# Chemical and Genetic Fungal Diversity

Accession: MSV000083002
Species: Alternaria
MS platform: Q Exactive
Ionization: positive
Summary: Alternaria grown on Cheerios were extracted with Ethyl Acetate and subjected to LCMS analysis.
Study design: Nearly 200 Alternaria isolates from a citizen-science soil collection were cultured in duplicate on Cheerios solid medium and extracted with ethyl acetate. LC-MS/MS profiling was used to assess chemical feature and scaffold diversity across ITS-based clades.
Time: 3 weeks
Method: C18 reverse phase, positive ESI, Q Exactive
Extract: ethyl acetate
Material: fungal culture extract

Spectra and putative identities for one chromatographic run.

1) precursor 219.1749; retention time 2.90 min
strong (>30%): 219.174 [precursor] 201.164 [C15H21+ loss of H2O] 172.953
medium (5-30%): 201.054 195.943 191.070 190.964 177.164 [C13H21+ loss of C2H2O] 175.148 [C13H19+ loss of C2H4O] 159.117 [C12H15+ loss of C3H8O] 145.101 [C11H13+ loss of C4H10O] 121.101 [C9H13+ loss of C6H10O] 113.060 107.086 [C8H11+]
Annotation?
Composition C15H23O+; not identified further.

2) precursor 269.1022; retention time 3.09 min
strong (>30%): 233.081 [C13H13O4+ loss of 2 H2O] 221.081 [C12H13O4+ loss of CH4O2]
medium (5-30%): 251.091 [C13H15O5+ loss of H2O] 234.084 207.102 [C12H15O3+ loss of CH2O3] 205.086 [C12H13O3+ loss of CH2O2 + H2O] 191.070 [C11H11O3+ loss of C2H6O3] 177.091 [C11H13O2+ loss of C2H4O4]
weak (<5%): 269.102 [precursor] 251.201 193.086 189.091 179.106 151.075
Annotation?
Ion C13H17O6+, likely [M+H]+ of C13H16O6; structure open.

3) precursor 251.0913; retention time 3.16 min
strong (>30%): 251.091 [precursor] 233.081 [C13H13O4+ loss of H2O] 221.081 [C12H13O4+ loss of CH2O] 205.086 [C12H13O3+ loss of CH2O2] 59.049 [C3H7O+]
medium (5-30%): 234.085 228.913 209.081 [C11H13O4+ loss of C2H2O] 207.101 [C12H15O3+ loss of CO2] 191.070 [C11H11O3+ loss of C2H4O2] 189.091 [C12H13O2+ loss of CH2O3] 177.091 [C11H13O2+ loss of C2H2O3] 117.091 95.086 [C7H11+]
Annotation?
Citrinin, CC1=C2C(=COC(C)C2C)C(=O)C(C(=O)O)=C1O; C13H14O5, [M+H]+. No standard was run.
Possible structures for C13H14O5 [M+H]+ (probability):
  1.00 Citrinin, CC1=C2C(=COC(C)C2C)C(=O)C(C(=O)O)=C1O
  0.00 other

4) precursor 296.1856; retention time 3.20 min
strong (>30%): 279.232 256.263 251.185 250.939 232.928 117.091 [C6H13O2+] 81.070 [C6H9+] 71.086 [C5H11+] 59.049 [C3H7O+]
medium (5-30%): 251.128 [C14H19O4+ loss of C2H7N] 244.886 99.080 [C6H11O+] 95.086 [C7H11+] 57.070 [C4H9+]
Which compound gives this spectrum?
Composition C16H26NO4+; not identified further.

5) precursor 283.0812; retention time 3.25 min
strong (>30%): 283.082 [precursor] 242.076 237.076 [C12H13O5+ loss of CH2O2] 223.060 [C11H11O5+ loss of C2H4O2] 221.081 [C12H13O4+ loss of CH2O3] 219.065 [C12H11O4+ loss of CH2O2 + H2O] 209.081 [C11H13O4+ loss of C2H2O3] 191.070 [C11H11O3+ loss of C2H4O4]
medium (5-30%): 265.071 [C13H13O6+ loss of H2O] 260.087 247.060 [C13H11O5+ loss of 2 H2O] 207.066 [C11H11O4+ loss of C2H4O3] 74.097 57.070 [C4H9+]
Annotation?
Ion C13H15O7+, likely [M+H]+ of C13H14O7; structure open.

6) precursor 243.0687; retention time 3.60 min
strong (>30%): 225.058 [C11H13O3S+ loss of H2O] 167.053 [C9H11OS+ loss of C2H4O3]
medium (5-30%): 199.079 [C10H15O2S+ loss of CO2] 193.032 [C10H9O2S+ loss of CH6O2] 168.056
weak (<5%): 243.065 226.062 211.042
Identity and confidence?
Ion C11H15O4S+, likely [M+H]+ of C11H14O4S; structure open.
Possible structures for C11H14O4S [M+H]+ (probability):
  0.44 COC(=CC(=O)O)C1=C(C)SC(C)CC1=O
  0.18 COC(=CC(=O)O)C1=C(C)SC(=O)CC1C
  0.03 3,4-diethyl-5-methoxycarbonylthiophene-2-carboxylic acid, CCc1c(C(=O)O)sc(C(=O)OC)c1CC
  0.35 other

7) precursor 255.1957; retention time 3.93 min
strong (>30%): 201.164 [C15H21+ loss of 3 H2O] 159.117 [C12H15+ loss of C3H12O3]
medium (5-30%): 237.185 [C15H25O2+ loss of H2O] 232.929 219.174 [C15H23O+ loss of 2 H2O] 202.167 195.138 [C12H19O2+ loss of C3H8O] 161.132 [C12H17+ loss of C3H10O3] 160.121 145.101 95.086 [C7H11+] 81.070 [C6H9+] 57.070 [C4H9+]
weak (<5%): 255.194 [precursor]
Identity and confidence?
Composition C15H27O3+; not identified further.

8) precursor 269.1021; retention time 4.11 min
strong (>30%): 251.091 [C13H15O5+ loss of H2O] 233.081 [C13H13O4+ loss of 2 H2O] 221.081 [C12H13O4+ loss of CH4O2]
medium (5-30%): 234.084 207.102 [C12H15O3+ loss of CH2O3] 205.086 [C12H13O3+ loss of CH2O2 + H2O] 191.070 [C11H11O3+ loss of C2H6O3] 177.091 [C11H13O2+ loss of C2H4O4]
weak (<5%): 269.103 [precursor] 252.095 222.084 189.091 179.107 151.075
Best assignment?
Ion C13H17O6+, likely [M+H]+ of C13H16O6; structure open.

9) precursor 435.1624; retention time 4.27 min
strong (>30%): 435.162 [precursor]
medium (5-30%): 255.099 [C14H16NaO3+] 233.117 [C14H17O3+] 203.053 [C6H12NaO6+]
weak (<5%): 273.110 [C14H18NaO4+] 257.115 [C14H18NaO3+] 256.103 234.120 215.107 [C14H15O2+] 204.056 201.037 [C6H10NaO6+] 173.096 [C12H13O+] 133.065 [C9H9O+] 85.028 [C4H5O2+]
Identity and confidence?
Ion C20H28NaO9+, likely [M+Na]+ of C20H28O9; structure open.

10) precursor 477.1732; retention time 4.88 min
strong (>30%): 477.173 [precursor] 245.063 [C8H14NaO7+]
medium (5-30%): 255.099 [C14H16NaO3+] 233.117 [C14H17O3+]
weak (<5%): 246.066 243.048 [C8H12NaO7+] 234.120 215.107 [C14H15O2+] 187.112 173.096 [C12H13O+] 153.055 133.065 [C9H9O+] 93.070 85.028
What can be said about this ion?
Ion C22H30NaO10+, likely [M+Na]+ of C22H30O10; structure open.

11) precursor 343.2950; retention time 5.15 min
strong (>30%): 240.232 [C15H30NO+]
medium (5-30%): 241.235 163.075 [C10H11O2+] 123.117 [C9H15+] 109.101 [C8H13+] 105.034 [C7H5O+] 102.091 [C5H12NO+] 81.070 [C6H9+]
weak (<5%): 302.078 279.051 244.155 164.079 57.070
What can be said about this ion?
Composition C19H39N2O3+; not identified further. Likely class: Carboxylic acids and derivatives.

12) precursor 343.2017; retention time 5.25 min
strong (>30%): 343.201 [precursor] 299.212 [C19H27N2O+ loss of CO2] 176.034 [C9H6NO3+] 175.050 [C9H7N2O2+]
medium (5-30%): 326.175 [C20H24NO3+ loss of NH3] 177.038 164.034 [C8H6NO3+] 163.075 [C10H11O2+] 163.050 [C8H7N2O2+] 137.071 [C7H9N2O+] 136.063 109.101 [C8H13+] 105.034 [C7H5O+] 102.091 [C5H12NO+]
What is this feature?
Ion C20H27N2O3+, likely [M+H]+ of C20H26N2O3; structure open.

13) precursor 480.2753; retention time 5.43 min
strong (>30%): 445.237 [C29H33O4+ loss of H2O + NH3] 335.236 [C24H31O+] 229.195 [C17H25+] 119.086 [C9H11+]
medium (5-30%): 462.264 [C29H36NO4+ loss of H2O] 336.240 230.199 173.133 [C13H17+] 159.117 [C12H15+] 147.116 [C11H15+] 133.101 [C10H13+] 107.086 [C8H11+] 107.049 [C7H7O+] 81.070 [C6H9+]
Identity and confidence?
Composition C29H38NO5+; not identified further.

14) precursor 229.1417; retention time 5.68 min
strong (>30%): 229.141 [precursor]
medium (5-30%): 201.091 109.101 [C8H13+] 95.085 [C7H11+] 83.085 [C6H11+] 57.070 [C4H9+]
weak (<5%): 211.076 193.122 175.148 147.117 81.070 [C6H9+] 69.070 [C5H9+] 67.054 [C5H7+] 58.065
Best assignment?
Composition C10H22NaO4+; not identified further. Possibly formed in the source.

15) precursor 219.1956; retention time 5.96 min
strong (>30%): 113.060 101.096 [C6H13O+] 89.060 57.070 [C4H9+] 55.055 [C4H7+]
medium (5-30%): 201.055 191.070 179.070 177.091 172.952 145.123 [C8H17O2+ loss of C4H10O] 142.123 107.070 [C4H11O3+] 83.086 [C6H11+]
What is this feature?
Ion C12H27O3+, likely [M+H]+ of C12H26O3; structure open. Likely class: Organooxygen compounds.
Possible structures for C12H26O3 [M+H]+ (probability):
  0.48 1-[2-(2-butoxyethoxy)ethoxy]butane, CCCCOCCOCCOCCCC
  0.52 other

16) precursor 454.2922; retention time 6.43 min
strong (>30%): 413.266 [C19H42O7P+ loss of C2H3N] 313.274 [C19H37O3+]
medium (5-30%): 414.269 314.277 301.140 154.050 [C7H8NO3+] 109.101 [C8H13+] 62.061 [C2H8NO+]
weak (<5%): 173.131 83.085 71.086 [C5H11+] 56.054
Best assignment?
Composition C21H45NO7P+; not identified further. Likely class: Glycerophospholipids.

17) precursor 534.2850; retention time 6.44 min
strong (>30%): 517.265 516.275 [C32H38NO5+ loss of H2O] 499.248 [C32H35O5+ loss of H2O + NH3] 410.233 [C25H32NO4+] 107.049 [C7H7O+]
medium (5-30%): 498.263 [C32H36NO4+ loss of 2 H2O] 365.211 [C24H29O3+] 311.201 [C21H27O2+] 309.186 285.222 [C20H29O+] 283.206 [C20H27O+] 233.045 [C12H9O5+] 227.181 171.117 [C13H15+]
Which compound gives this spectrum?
Ion C32H40NO6+, likely [M+H]+ of C32H39NO6; structure open.

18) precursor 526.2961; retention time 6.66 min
strong (>30%): 526.295 [precursor] 255.175 [C18H23O+] 227.180 [C17H23+] 107.049 [C7H7O+]
medium (5-30%): 498.302 [C33H40NO3+ loss of CO] 363.232 [C25H31O2+] 270.114 229.195 [C17H25+] 171.117 [C13H15+] 157.101 [C12H13+] 147.117 [C11H15+] 119.086 [C9H11+] 107.085 [C8H11+] 81.070 [C6H9+]
Best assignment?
Composition C34H40NO4+; not identified further.

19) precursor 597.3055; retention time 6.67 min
strong (>30%): 303.086 [C16H15O6+]
medium (5-30%): 561.283 [C34H41O7+ loss of 2 H2O] 556.266 304.090 285.076 [C16H13O5+] 273.075 [C15H13O5+] 259.097 [C15H15O4+] 257.081 [C15H13O4+] 229.086 [C14H13O3+]
weak (<5%): 538.258 277.216 [C18H29O2+] 213.090 81.070 [C6H9+] 67.054 [C5H7+]
Identity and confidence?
Composition C34H45O9+; not identified further.

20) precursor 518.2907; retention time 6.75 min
strong (>30%): 501.263 [C32H37O5+ loss of NH3] 227.181 [C17H23+] 107.049 [C7H7O+]
medium (5-30%): 518.290 [precursor] 502.266 483.254 [C32H35O4+ loss of H2O + NH3] 285.222 [C20H29O+] 283.205 [C20H27O+] 225.164 [C17H21+] 191.070 [C11H11O3+] 175.113 [C12H15O+] 171.117 [C13H15+] 157.101 [C12H13+] 145.065 [C10H9O+]
What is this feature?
Composition C32H40NO5+; not identified further.

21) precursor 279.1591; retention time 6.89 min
strong (>30%): 149.023 [C8H5O3+]
medium (5-30%): 261.076 219.057 150.027 123.117 [C9H15+] 109.101 [C8H13+] 95.086 [C7H11+] 81.070 [C6H9+] 67.054 [C5H7+] 57.070
weak (<5%): 243.065 217.086 167.034 [C8H7O4+] 71.086
Identity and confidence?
[M+H]+ of C16H22O4. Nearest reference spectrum Dibutyl phthalate, CCCCOC(=O)c1ccccc1C(=O)OCCCC; the fit is partial, so an isomer is as likely. Class: Benzenoids > Benzene and substituted derivatives.

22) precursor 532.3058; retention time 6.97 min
strong (>30%): 532.305 [precursor] 515.280 [C33H39O5+ loss of NH3] 107.049 [C7H7O+]
medium (5-30%): 516.281 497.270 [C33H37O4+ loss of H2O + NH3] 281.226 [C21H29+] 279.212 241.195 [C18H25+] 191.071 [C11H11O3+] 173.132 [C13H17+] 171.117 [C13H15+] 149.060 [C9H9O2+] 119.086 [C9H11+] 109.101 [C8H13+]
Best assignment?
Composition C33H42NO5+; not identified further.

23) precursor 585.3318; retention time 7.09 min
strong (>30%): 526.296 [C34H40NO4+ loss of C2H5NO] 442.238 [C29H32NO3+] 438.263 [C27H36NO4+] 261.128 [C19H17O+] 185.133 [C14H17+] 147.117 [C11H15+] 119.086 [C9H11+] 107.049 [C7H7O+]
medium (5-30%): 332.129 [C21H18NO3+] 295.241 241.195 [C18H25+] 173.132 [C13H17+] 126.019 [C5H4NO3+] 107.086 [C8H11+]
What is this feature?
Composition C36H45N2O5+; not identified further. Another ion of the same compound would help confirm this.

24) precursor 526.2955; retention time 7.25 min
strong (>30%): 526.295 [precursor] 119.086 [C9H11+] 107.049 [C7H7O+]
medium (5-30%): 509.271 [C34H37O4+ loss of NH3] 508.285 [C34H38NO3+ loss of H2O] 498.300 [C33H40NO3+ loss of CO] 420.254 [C27H34NO3+] 255.174 [C18H23O+] 216.066 [C12H10NO3+] 184.170 [C11H22NO+] 175.148 [C13H19+] 173.132 [C13H17+] 147.117 [C11H15+] 135.044 [C8H7O2+]
Which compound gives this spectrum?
Composition C34H40NO4+; not identified further.

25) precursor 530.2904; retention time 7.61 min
strong (>30%): 512.279 [C33H38NO4+ loss of H2O] 241.086 [C15H13O3+] 133.101 [C10H13+] 107.049 [C7H7O+]
medium (5-30%): 530.285 [precursor] 513.276 469.273 [C32H37O3+ loss of CH3NO2] 240.102 [C15H14NO2+] 189.112 [C9H17O4+] 187.148 [C14H19+] 173.133 [C13H17+] 171.102 [C9H15O3+] 149.096 [C10H13O+] 119.086 [C9H11+]
What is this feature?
Composition C33H40NO5+; not identified further.

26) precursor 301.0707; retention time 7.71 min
strong (>30%): 301.071 [precursor] 283.060 [C16H11O5+ loss of H2O] 259.060 [C14H11O5+ loss of C2H2O]
medium (5-30%): 261.076 260.064 258.148 62.060
weak (<5%): 284.064 259.092 205.086 177.091 102.091 98.024 89.060
What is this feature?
Composition C16H13O6+; not identified further.

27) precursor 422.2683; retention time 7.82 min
strong (>30%): 422.271 [precursor] 126.019 [C5H4NO3+]
medium (5-30%): 404.257 [C27H34NO2+ loss of H2O] 354.206 [C22H28NO3+ loss of C5H8] 340.322 297.257 [C22H33+] 283.263 229.195 [C17H25+] 135.117 [C10H15+] 133.101 [C10H13+] 119.086 [C9H11+] 109.101 [C8H13+] 95.086 [C7H11+] 69.070 [C5H9+]
Which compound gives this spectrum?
Composition C27H36NO3+; not identified further.

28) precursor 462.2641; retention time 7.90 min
strong (>30%): 255.174 [C18H23O+]
medium (5-30%): 462.264 [precursor] 445.237 [C29H33O4+ loss of NH3] 256.178 227.179 [C17H23+] 191.070 [C11H11O3+] 145.065 [C10H9O+] 107.049 [C7H7O+]
weak (<5%): 444.254 229.195 213.164 [C16H21+] 173.133 171.117 149.060
Best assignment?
Composition C29H36NO4+; not identified further.

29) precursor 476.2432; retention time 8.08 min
strong (>30%): 476.243 [precursor] 325.180 [C21H25O3+] 255.174 [C18H23O+] 227.180 [C17H23+] 107.049 [C7H7O+]
medium (5-30%): 440.222 [C29H30NO3+ loss of 2 H2O] 307.169 [C21H23O2+] 297.185 [C20H25O2+] 295.169 [C20H23O2+] 273.185 [C18H25O2+] 253.159 [C18H21O+] 200.071 [C12H10NO2+] 171.117 [C13H15+] 157.101 [C12H13+]
Identity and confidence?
Composition C29H34NO5+; not identified further.

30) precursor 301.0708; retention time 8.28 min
strong (>30%): 301.071 [precursor] 259.060 [C14H11O5+ loss of C2H2O]
medium (5-30%): 283.060 [C16H11O5+ loss of H2O] 261.076 260.064
weak (<5%): 284.063 283.095 273.076 259.094 258.149 205.086 137.060 [C8H9O2+] 102.091 62.060
Identity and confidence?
Composition C16H13O6+; not identified further.
